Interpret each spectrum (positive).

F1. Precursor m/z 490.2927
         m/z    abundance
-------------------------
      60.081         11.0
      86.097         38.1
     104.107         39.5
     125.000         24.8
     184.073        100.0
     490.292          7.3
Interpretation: [M+H]+ of LPC 16:3, C24H44NO7P (rule-based lipid annotation). Double-bond position and branching are not determined. tR 166 s.
Fragment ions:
  490.292: precursor
  184.073: C5H15NO4P+
  125.000: C2H6O4P+
  104.107: C5H14NO+
  86.097: C5H12N+
  60.081: C3H10N+

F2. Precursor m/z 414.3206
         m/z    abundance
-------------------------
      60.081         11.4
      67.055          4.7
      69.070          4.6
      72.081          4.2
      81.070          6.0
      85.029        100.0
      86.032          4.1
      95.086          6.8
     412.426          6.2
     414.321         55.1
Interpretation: [M+H]+ of CAR 16:1;O, C23H43NO5 (rule-based lipid annotation). tR 166 s.
Fragment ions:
  414.321: precursor
  95.086: C7H11+
  85.029: C4H5O2+
  81.070: C6H9+
  72.081: C4H10N+
  69.070: C5H9+
  67.055: C5H7+
  60.081: C3H10N+

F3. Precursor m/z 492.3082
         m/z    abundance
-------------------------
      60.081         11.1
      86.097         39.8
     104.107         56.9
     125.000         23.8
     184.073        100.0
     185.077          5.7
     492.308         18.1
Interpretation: Lipid: LPC 16:2 (C24H46NO7P, [M+H]+). tR 167 s.
Fragment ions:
  492.308: precursor
  184.073: C5H15NO4P+
  125.000: C2H6O4P+
  104.107: C5H14NO+
  86.097: C5H12N+
  60.081: C3H10N+

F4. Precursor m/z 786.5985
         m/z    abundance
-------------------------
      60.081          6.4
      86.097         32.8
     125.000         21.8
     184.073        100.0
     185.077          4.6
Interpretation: Lipid: PC 36:2 (C44H84NO8P, [M+H]+). tR 167 s.
Fragment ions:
  184.073: C5H15NO4P+
  125.000: C2H6O4P+
  86.097: C5H12N+
  60.081: C3H10N+

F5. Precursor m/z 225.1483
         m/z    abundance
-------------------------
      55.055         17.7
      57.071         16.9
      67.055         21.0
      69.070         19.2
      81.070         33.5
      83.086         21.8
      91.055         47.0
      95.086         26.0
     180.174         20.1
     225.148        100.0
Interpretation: Ion formula C13H21O3+; adduct and structure open. tR 167 s.
Possible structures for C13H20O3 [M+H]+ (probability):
  0.12 Methyl jasmonate, CCC=CCC1C(=O)CCC1CC(=O)OC
  0.04 Furfuryl octanoate, CCCCCCCC(=O)OCc1ccco1
  0.84 not listed
Fragment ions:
  225.148: precursor
  95.086: C7H11+
  91.055: C7H7+
  83.086: C6H11+
  81.070: C6H9+
  69.070: C5H9+
  67.055: C5H7+
  57.071: C4H9+
  55.055: C4H7+

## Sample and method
Source: Mus musculus
MS platform: Q Exactive Plus
Sample: strain: C3H/HeJ; material: oesophagus; method: C8 column, positive mode, Q Exactive Plus; treatment: infected, benznidazole; health: acute Chagas disease; time: 17 days after infection
Study: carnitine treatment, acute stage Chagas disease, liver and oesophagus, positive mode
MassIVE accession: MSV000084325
